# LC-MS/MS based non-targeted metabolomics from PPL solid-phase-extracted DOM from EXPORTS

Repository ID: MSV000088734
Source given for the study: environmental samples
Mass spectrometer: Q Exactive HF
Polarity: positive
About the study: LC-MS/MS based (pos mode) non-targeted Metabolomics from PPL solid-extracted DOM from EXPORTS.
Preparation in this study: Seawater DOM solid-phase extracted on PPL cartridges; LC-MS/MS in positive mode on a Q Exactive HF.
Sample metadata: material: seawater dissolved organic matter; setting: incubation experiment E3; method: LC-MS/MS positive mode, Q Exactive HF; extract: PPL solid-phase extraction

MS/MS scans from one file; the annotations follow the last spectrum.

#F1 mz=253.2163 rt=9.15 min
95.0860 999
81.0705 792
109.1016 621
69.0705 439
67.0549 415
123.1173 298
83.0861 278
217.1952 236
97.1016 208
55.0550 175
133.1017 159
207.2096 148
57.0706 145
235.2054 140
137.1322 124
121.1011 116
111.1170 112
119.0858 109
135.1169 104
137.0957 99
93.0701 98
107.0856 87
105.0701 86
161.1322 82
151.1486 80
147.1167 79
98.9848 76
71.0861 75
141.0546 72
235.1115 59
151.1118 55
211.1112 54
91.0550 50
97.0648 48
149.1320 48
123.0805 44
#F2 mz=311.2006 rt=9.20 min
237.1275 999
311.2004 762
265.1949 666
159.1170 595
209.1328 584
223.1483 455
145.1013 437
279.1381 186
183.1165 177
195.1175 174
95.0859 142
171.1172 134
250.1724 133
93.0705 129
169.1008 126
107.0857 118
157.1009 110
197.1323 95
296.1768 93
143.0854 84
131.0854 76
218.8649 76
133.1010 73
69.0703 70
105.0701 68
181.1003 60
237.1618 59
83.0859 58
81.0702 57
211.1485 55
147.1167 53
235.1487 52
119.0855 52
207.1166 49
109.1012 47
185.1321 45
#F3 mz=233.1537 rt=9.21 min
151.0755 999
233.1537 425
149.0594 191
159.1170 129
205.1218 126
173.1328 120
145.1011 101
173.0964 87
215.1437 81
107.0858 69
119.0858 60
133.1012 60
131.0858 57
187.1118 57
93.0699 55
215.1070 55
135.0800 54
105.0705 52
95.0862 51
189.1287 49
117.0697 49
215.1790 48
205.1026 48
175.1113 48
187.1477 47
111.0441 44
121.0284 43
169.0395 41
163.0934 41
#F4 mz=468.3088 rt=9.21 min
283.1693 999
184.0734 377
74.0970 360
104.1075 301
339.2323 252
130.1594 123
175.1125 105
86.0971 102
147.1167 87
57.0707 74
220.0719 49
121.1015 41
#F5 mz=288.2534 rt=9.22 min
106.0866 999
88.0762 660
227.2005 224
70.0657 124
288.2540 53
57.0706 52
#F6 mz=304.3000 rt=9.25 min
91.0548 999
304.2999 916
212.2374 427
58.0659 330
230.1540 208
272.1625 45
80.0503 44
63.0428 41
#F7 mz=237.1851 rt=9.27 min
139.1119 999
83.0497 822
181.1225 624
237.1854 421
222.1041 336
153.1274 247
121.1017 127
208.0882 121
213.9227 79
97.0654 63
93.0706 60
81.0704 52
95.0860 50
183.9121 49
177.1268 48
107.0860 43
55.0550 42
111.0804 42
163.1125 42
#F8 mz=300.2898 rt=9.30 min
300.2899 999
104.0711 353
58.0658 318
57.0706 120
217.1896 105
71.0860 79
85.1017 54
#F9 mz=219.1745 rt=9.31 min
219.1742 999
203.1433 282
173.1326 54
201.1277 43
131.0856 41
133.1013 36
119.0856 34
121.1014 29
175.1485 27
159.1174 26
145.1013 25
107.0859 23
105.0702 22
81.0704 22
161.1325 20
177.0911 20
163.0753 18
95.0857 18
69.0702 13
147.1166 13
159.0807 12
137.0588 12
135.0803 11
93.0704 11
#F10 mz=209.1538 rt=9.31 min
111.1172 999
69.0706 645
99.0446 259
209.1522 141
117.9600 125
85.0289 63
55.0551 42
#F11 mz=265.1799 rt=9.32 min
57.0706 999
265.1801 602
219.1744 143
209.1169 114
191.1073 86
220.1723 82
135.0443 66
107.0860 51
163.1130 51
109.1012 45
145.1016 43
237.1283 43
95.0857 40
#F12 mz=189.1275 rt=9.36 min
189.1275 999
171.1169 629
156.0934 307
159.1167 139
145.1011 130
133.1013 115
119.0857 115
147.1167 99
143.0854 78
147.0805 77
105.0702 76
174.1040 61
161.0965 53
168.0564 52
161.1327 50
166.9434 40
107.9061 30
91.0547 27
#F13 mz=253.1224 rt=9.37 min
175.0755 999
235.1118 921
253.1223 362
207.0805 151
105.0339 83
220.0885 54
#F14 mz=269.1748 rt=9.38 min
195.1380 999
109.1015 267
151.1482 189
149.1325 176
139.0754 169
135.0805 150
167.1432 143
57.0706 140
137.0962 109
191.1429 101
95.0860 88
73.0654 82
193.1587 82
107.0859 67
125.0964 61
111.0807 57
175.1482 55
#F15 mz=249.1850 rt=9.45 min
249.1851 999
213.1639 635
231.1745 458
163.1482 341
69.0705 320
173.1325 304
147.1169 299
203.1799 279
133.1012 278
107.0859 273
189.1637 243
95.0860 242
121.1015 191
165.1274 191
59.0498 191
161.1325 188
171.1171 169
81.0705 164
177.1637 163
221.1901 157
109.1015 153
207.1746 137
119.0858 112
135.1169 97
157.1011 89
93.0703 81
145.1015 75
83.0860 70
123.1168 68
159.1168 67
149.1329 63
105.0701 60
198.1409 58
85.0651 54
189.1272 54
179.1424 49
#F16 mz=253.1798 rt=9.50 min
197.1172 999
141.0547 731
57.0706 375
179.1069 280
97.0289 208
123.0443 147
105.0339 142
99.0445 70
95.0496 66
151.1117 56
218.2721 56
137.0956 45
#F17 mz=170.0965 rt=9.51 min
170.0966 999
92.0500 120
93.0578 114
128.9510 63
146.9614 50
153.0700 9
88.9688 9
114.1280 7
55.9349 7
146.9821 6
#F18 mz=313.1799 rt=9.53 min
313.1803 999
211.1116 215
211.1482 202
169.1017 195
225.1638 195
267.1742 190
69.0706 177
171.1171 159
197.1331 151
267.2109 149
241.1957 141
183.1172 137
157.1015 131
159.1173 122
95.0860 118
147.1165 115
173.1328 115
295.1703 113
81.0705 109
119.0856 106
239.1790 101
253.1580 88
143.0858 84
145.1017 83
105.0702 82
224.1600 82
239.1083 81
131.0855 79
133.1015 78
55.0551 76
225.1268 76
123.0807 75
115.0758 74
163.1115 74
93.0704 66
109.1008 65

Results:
F1 (253.2163): The ion is C16H29O2+. Likely class: Fatty Acyls.
Peak formulas, by exact mass: 55.0550 C4H7+ (loss of C12H22O2) | 57.0706 C4H9+ (loss of C12H20O2) | 67.0549 C5H7+ (loss of C11H22O2) | 69.0705 C5H9+ (loss of C11H20O2) | 71.0861 C5H11+ (loss of C11H18O2) | 81.0705 C6H9+ (loss of C10H20O2) | 83.0861 C6H11+ (loss of C10H18O2) | 91.0550 C7H7+ (loss of C9H22O2) | 93.0701 C7H9+ (loss of C9H20O2) | 95.0860 C7H11+ (loss of C9H18O2) | 97.0648 C6H9O+ (loss of C10H20O) | 97.1016 C7H13+ (loss of C9H16O2) | 105.0701 C8H9+ (loss of C8H20O2) | 107.0856 C8H11+ (loss of C8H18O2) | 109.1016 C8H13+ (loss of C8H16O2) | 111.1170 C8H15+ (loss of C8H14O2) | 119.0858 C9H11+ (loss of C7H18O2) | 121.1011 C9H13+ (loss of C7H16O2) | 123.0805 C8H11O+ (loss of C8H18O) | 123.1173 C9H15+ (loss of C7H14O2) | 133.1017 C10H13+ (loss of C6H16O2) | 135.1169 C10H15+ (loss of C6H14O2) | 137.0957 C9H13O+ (loss of C7H16O) | 137.1322 C10H17+ (loss of C6H12O2) | 149.1320 C11H17+ (loss of C5H12O2) | 151.1118 C10H15O+ (loss of C6H14O) | 151.1486 C11H19+ (loss of C5H10O2) | 217.1952 C16H25+ (loss of 2 H2O) | 235.2054 C16H27O+ (loss of H2O)
F2 (311.2006): The ion is C21H27O2+.
Peak formulas, by exact mass: 69.0703 C5H9+ | 81.0702 C6H9+ | 83.0859 C6H11+ | 93.0705 C7H9+ | 95.0859 C7H11+ | 105.0701 C8H9+ | 107.0857 C8H11+ | 109.1012 C8H13+ | 119.0855 C9H11+ (loss of C12H16O2) | 131.0854 C10H11+ (loss of C11H16O2) | 133.1010 C10H13+ (loss of C11H14O2) | 143.0854 C11H11+ (loss of C10H16O2) | 145.1013 C11H13+ (loss of C10H14O2) | 147.1167 C11H15+ (loss of C10H12O2) | 157.1009 C12H13+ (loss of C9H14O2) | 159.1170 C12H15+ (loss of C9H12O2) | 169.1008 C13H13+ (loss of C8H14O2) | 171.1172 C13H15+ (loss of C8H12O2) | 183.1165 C14H15+ (loss of C7H12O2) | 185.1321 C14H17+ (loss of C7H10O2) | 195.1175 C15H15+ (loss of C6H12O2) | 197.1323 C15H17+ (loss of C6H10O2) | 207.1166 C16H15+ (loss of C5H12O2) | 209.1328 C16H17+ (loss of C5H10O2) | 211.1485 C16H19+ (loss of C5H8O2) | 223.1483 C17H19+ (loss of C4H8O2) | 235.1487 C18H19+ (loss of C3H8O2) | 237.1275 C17H17O+ (loss of C4H10O) | 250.1724 C19H22+• | 311.2004 C21H27O2+ precursor
F3 (233.1537): The ion is C15H21O2+.
Peak formulas, by exact mass: 93.0699 C7H9+ (loss of C8H12O2) | 95.0862 C7H11+ (loss of C8H10O2) | 105.0705 C8H9+ (loss of C7H12O2) | 107.0858 C8H11+ (loss of C7H10O2) | 111.0441 C6H7O2+ (loss of C9H14) | 117.0697 C9H9+ (loss of C6H12O2) | 119.0858 C9H11+ (loss of C6H10O2) | 121.0284 C7H5O2+ (loss of C8H16) | 131.0858 C10H11+ (loss of C5H10O2) | 133.1012 C10H13+ (loss of C5H8O2) | 135.0800 C9H11O+ (loss of C6H10O) | 145.1011 C11H13+ (loss of C4H8O2) | 149.0594 C9H9O2+ (loss of C6H12) | 151.0755 C9H11O2+ (loss of C6H10) | 159.1170 C12H15+ (loss of C3H6O2) | 173.0964 C12H13O+ (loss of C3H8O) | 173.1328 C13H17+ (loss of C2H4O2) | 175.1113 C12H15O+ (loss of C3H6O) | 187.1118 C13H15O+ (loss of C2H6O) | 187.1477 C14H19+ (loss of CH2O2) | 189.1287 C13H17O+ (loss of C2H4O) | 215.1437 C15H19O+ (loss of H2O) | 233.1537 C15H21O2+ precursor
F4 (468.3088): Lipid: LPC 14:0 (C22H46NO7P, [M+H]+).
Peak formulas, by exact mass: 57.0707 C4H9+ | 74.0970 C4H12N+ | 86.0971 C5H12N+ | 104.1075 C5H14NO+ | 121.1015 C9H13+ | 130.1594 C8H20N+ | 147.1167 C11H15+ | 175.1125 C12H15O+ | 184.0734 C5H15NO4P+
F5 (288.2534): Level 2: Lauryl diethanolamide | C16H33NO3 | [M+H]+ | CCCCCCCCCCCC(=O)N(CCO)CCO Chain isomers are possible.
Peak formulas, by exact mass: 57.0706 C4H9+ | 70.0657 C4H8N+ | 88.0762 C4H10NO+ | 106.0866 C4H12NO2+ (loss of C12H22O) | 227.2005 C14H27O2+ (loss of C2H7NO) | 288.2540 C16H34NO3+ precursor
F6 (304.3000): Benzododecinium, CCCCCCCCCCCC[N+](C)(C)Cc1ccccc1 or a close isomer (C21H38N, [M]+). Likely class: Benzene and substituted derivatives.
Ranked candidates for C21H38N [M]+: Benzododecinium, CCCCCCCCCCCC[N+](C)(C)Cc1ccccc1, p=95% | not listed, p=5%
Peak formulas, by exact mass: 58.0659 C3H8N+ | 80.0503 C5H6N+ | 91.0548 C7H7+ | 212.2374 C14H30N+ (loss of C7H8) | 304.2999 C21H38N+ precursor
F7 (237.1851): The ion is C15H25O2+.
Peak formulas, by exact mass: 55.0550 C4H7+ (loss of C11H18O2) | 81.0704 C6H9+ (loss of C9H16O2) | 83.0497 C5H7O+ (loss of C10H18O) | 93.0706 C7H9+ (loss of C8H16O2) | 95.0860 C7H11+ (loss of C8H14O2) | 97.0654 C6H9O+ (loss of C9H16O) | 107.0860 C8H11+ (loss of C7H14O2) | 111.0804 C7H11O+ (loss of C8H14O) | 121.1017 C9H13+ (loss of C6H12O2) | 139.1119 C9H15O+ (loss of C6H10O) | 153.1274 C10H17O+ (loss of C5H8O) | 163.1125 C11H15O+ (loss of C4H10O) | 181.1225 C11H17O2+ (loss of C4H8) | 237.1854 C15H25O2+ precursor
F8 (300.2898): The ion is C18H38NO2+.
Ranked candidates: laurcetium, CCCCCCCCCCCC[N+](C)(C)CC(=O)OCC as [M]+, p=6% | carboxymethyl-dimethyl-tetradecylazanium, CCCCCCCCCCCCCC[N+](C)(C)CC(=O)O as [M+H]+, p=4% | not listed, p=90%
Peak formulas, by exact mass: 57.0706 C4H9+ | 58.0658 C3H8N+ | 71.0860 C5H11+ | 85.1017 C6H13+ | 104.0711 C4H10NO2+ (loss of C14H28) | 300.2899 C18H38NO2+ precursor
F9 (219.1745): The ion is C15H23O+.
Peak formulas, by exact mass: 69.0702 C5H9+ (loss of C10H14O) | 81.0704 C6H9+ (loss of C9H14O) | 93.0704 C7H9+ (loss of C8H14O) | 95.0857 C7H11+ (loss of C8H12O) | 105.0702 C8H9+ (loss of C7H14O) | 107.0859 C8H11+ (loss of C7H12O) | 119.0856 C9H11+ (loss of C6H12O) | 121.1014 C9H13+ (loss of C6H10O) | 131.0856 C10H11+ (loss of C5H12O) | 133.1013 C10H13+ (loss of C5H10O) | 135.0803 C9H11O+ (loss of C6H12) | 145.1013 C11H13+ (loss of C4H10O) | 147.1166 C11H15+ (loss of C4H8O) | 159.1174 C12H15+ (loss of C3H8O) | 161.1325 C12H17+ (loss of C3H6O) | 173.1326 C13H17+ (loss of C2H6O) | 175.1485 C13H19+ (loss of C2H4O) | 203.1433 C14H19O+ (loss of CH4) | 219.1742 C15H23O+ precursor
F10 (209.1538): The ion is C13H21O2+.
Peak formulas, by exact mass: 55.0551 C4H7+ (loss of C9H14O2) | 69.0706 C5H9+ (loss of C8H12O2) | 85.0289 C4H5O2+ (loss of C9H16) | 99.0446 C5H7O2+ (loss of C8H14) | 111.1172 C8H15+ (loss of C5H6O2) | 209.1522 C13H21O2+ precursor
F11 (265.1799): C16H25O3+; most likely C16H24O3 as [M+H]+. No structure assigned.
Ranked candidates for C16H24O3 [M+H]+: 2-(3,5-ditert-butyl-4-hydroxyphenyl)acetic acid, CC(C)(C)c1cc(CC(=O)O)cc(C(C)(C)C)c1O, p=16% | 1-(3,5-ditert-butyl-4-hydroxyphenyl)-2-hydroxyethanone, CC(C)(C)c1cc(C(=O)CO)cc(C(C)(C)C)c1O (in silico), p=3% | not listed, p=81%
Peak formulas, by exact mass: 57.0706 C4H9+ | 95.0857 C7H11+ (loss of C9H14O3) | 107.0860 C8H11+ (loss of C8H14O3) | 109.1012 C8H13+ (loss of C8H12O3) | 135.0443 C8H7O2+ (loss of C8H18O) | 145.1016 C11H13+ (loss of C5H12O3) | 163.1130 C11H15O+ (loss of C5H10O2) | 191.1073 C12H15O2+ (loss of C4H10O) | 219.1744 C15H23O+ (loss of CH2O2) | 265.1801 C16H25O3+ precursor
F12 (189.1275): The ion is C13H17O+.
Peak formulas, by exact mass: 91.0547 C7H7+ (loss of C6H10O) | 105.0702 C8H9+ (loss of C5H8O) | 119.0857 C9H11+ (loss of C4H6O) | 133.1013 C10H13+ (loss of C3H4O) | 143.0854 C11H11+ (loss of C2H6O) | 145.1011 C11H13+ (loss of C2H4O) | 147.0805 C10H11O+ (loss of C3H6) | 147.1167 C11H15+ (loss of C2H2O) | 156.0934 C12H12+• | 159.1167 C12H15+ (loss of CH2O) | 161.0965 C11H13O+ (loss of C2H4) | 161.1327 C12H17+ (loss of CO) | 171.1169 C13H15+ (loss of H2O) | 189.1275 C13H17O+ precursor
F13 (253.1224): C17H17O2+; most likely C17H16O2 as [M+H]+. No structure assigned.
Peak formulas, by exact mass: 105.0339 C7H5O+ (loss of C10H12O) | 175.0755 C11H11O2+ (loss of C6H6) | 207.0805 C15H11O+ (loss of C2H6O) | 235.1118 C17H15O+ (loss of H2O) | 253.1223 C17H17O2+ precursor
F14 (269.1748): C15H25O4+; most likely C15H24O4 as [M+H]+. No structure assigned.
Peak formulas, by exact mass: 57.0706 C4H9+ | 73.0654 C4H9O+ (loss of C11H16O3) | 95.0860 C7H11+ (loss of C8H14O4) | 107.0859 C8H11+ (loss of C7H14O4) | 109.1015 C8H13+ (loss of C7H12O4) | 111.0807 C7H11O+ (loss of C8H14O3) | 125.0964 C8H13O+ (loss of C7H12O3) | 135.0805 C9H11O+ (loss of C6H14O3) | 137.0962 C9H13O+ (loss of C6H12O3) | 139.0754 C8H11O2+ (loss of C7H14O2) | 149.1325 C11H17+ (loss of C4H8O4) | 151.1482 C11H19+ (loss of C4H6O4) | 167.1432 C11H19O+ (loss of C4H6O3) | 175.1482 C13H19+ (loss of C2H6O4) | 191.1429 C13H19O+ (loss of C2H6O3) | 193.1587 C13H21O+ (loss of C2H4O3) | 195.1380 C12H19O2+ (loss of C3H6O2)
F15 (249.1850): The ion is C16H25O2+.
Peak formulas, by exact mass: 59.0498 C3H7O+ (loss of C13H18O) | 69.0705 C5H9+ (loss of C11H16O2) | 81.0705 C6H9+ (loss of C10H16O2) | 83.0860 C6H11+ (loss of C10H14O2) | 85.0651 C5H9O+ (loss of C11H16O) | 93.0703 C7H9+ (loss of C9H16O2) | 95.0860 C7H11+ (loss of C9H14O2) | 105.0701 C8H9+ (loss of C8H16O2) | 107.0859 C8H11+ (loss of C8H14O2) | 109.1015 C8H13+ (loss of C8H12O2) | 119.0858 C9H11+ (loss of C7H14O2) | 121.1015 C9H13+ (loss of C7H12O2) | 123.1168 C9H15+ (loss of C7H10O2) | 133.1012 C10H13+ (loss of C6H12O2) | 135.1169 C10H15+ (loss of C6H10O2) | 145.1015 C11H13+ (loss of C5H12O2) | 147.1169 C11H15+ (loss of C5H10O2) | 149.1329 C11H17+ (loss of C5H8O2) | 159.1168 C12H15+ (loss of C4H10O2) | 161.1325 C12H17+ (loss of C4H8O2) | 163.1482 C12H19+ (loss of C4H6O2) | 165.1274 C11H17O+ (loss of C5H8O) | 171.1171 C13H15+ (loss of C3H10O2) | 173.1325 C13H17+ (loss of C3H8O2) | 177.1637 C13H21+ (loss of C3H4O2) | 189.1272 C13H17O+ (loss of C3H8O) | 189.1637 C14H21+ (loss of C2H4O2) | 203.1799 C15H23+ (loss of CH2O2) | 207.1746 C14H23O+ (loss of C2H2O) | 213.1639 C16H21+ (loss of 2 H2O) | 221.1901 C15H25O+ (loss of CO) | 231.1745 C16H23O+ (loss of H2O) | 249.1851 C16H25O2+ precursor
F16 (253.1798): C15H25O3+; most likely C15H24O3 as [M+H]+. No structure assigned.
Ranked candidates for C15H24O3 [M+H]+: 5,7-ditert-butyl-8-oxabicyclo[3.2.1]octane-3,6-dione, CC(C)(C)C1C(=O)C2(C(C)(C)C)CC(=O)CC1O2, p=9% | CC(C)(C)CC(=O)C=CC=CC(=O)OC(C)(C)C (in silico), p=4% | not listed, p=87%
Peak formulas, by exact mass: 57.0706 C4H9+ (loss of C11H16O3) | 95.0496 C6H7O+ (loss of C9H18O2) | 97.0289 C5H5O2+ (loss of C10H20O) | 99.0445 C5H7O2+ (loss of C10H18O) | 105.0339 C7H5O+ (loss of C8H20O2) | 123.0443 C7H7O2+ (loss of C8H18O) | 137.0956 C9H13O+ (loss of C6H12O2) | 141.0547 C7H9O3+ (loss of C8H16) | 151.1117 C10H15O+ (loss of C5H10O2) | 179.1069 C11H15O2+ (loss of C4H10O) | 197.1172 C11H17O3+ (loss of C4H8)
F17 (170.0965): The ion is C12H12N+. Likely class: Benzene and substituted derivatives.
Peak formulas, by exact mass: 92.0500 C6H6N+ (loss of C6H6) | 93.0578 C6H7N+• | 153.0700 C12H9+ (loss of NH3) | 170.0966 C12H12N+ precursor
F18 (313.1799): The ion is C20H25O3+.
Peak formulas, by exact mass: 55.0551 C4H7+ | 69.0706 C5H9+ | 81.0705 C6H9+ | 93.0704 C7H9+ | 95.0860 C7H11+ | 105.0702 C8H9+ | 109.1008 C8H13+ | 115.0758 C6H11O2+ (loss of C14H14O) | 119.0856 C9H11+ (loss of C11H14O3) | 123.0807 C8H11O+ (loss of C12H14O2) | 131.0855 C10H11+ (loss of C10H14O3) | 133.1015 C10H13+ (loss of C10H12O3) | 143.0858 C11H11+ (loss of C9H14O3) | 145.1017 C11H13+ (loss of C9H12O3) | 147.1165 C11H15+ (loss of C9H10O3) | 157.1015 C12H13+ (loss of C8H12O3) | 159.1173 C12H15+ (loss of C8H10O3) | 163.1115 C11H15O+ (loss of C9H10O2) | 169.1017 C13H13+ (loss of C7H12O3) | 171.1171 C13H15+ (loss of C7H10O3) | 173.1328 C13H17+ (loss of C7H8O3) | 183.1172 C14H15+ (loss of C6H10O3) | 197.1331 C15H17+ (loss of C5H8O3) | 211.1116 C15H15O+ (loss of C5H10O2) | 211.1482 C16H19+ (loss of C4H6O3) | 225.1638 C17H21+ (loss of C3H4O3) | 239.1083 C16H15O2+ (loss of C4H10O) | 241.1957 C18H25+ (loss of C2O3) | 267.1742 C19H23O+ (loss of CH2O2) | 295.1703 C20H23O2+ (loss of H2O) | 313.1803 C20H25O3+ precursor
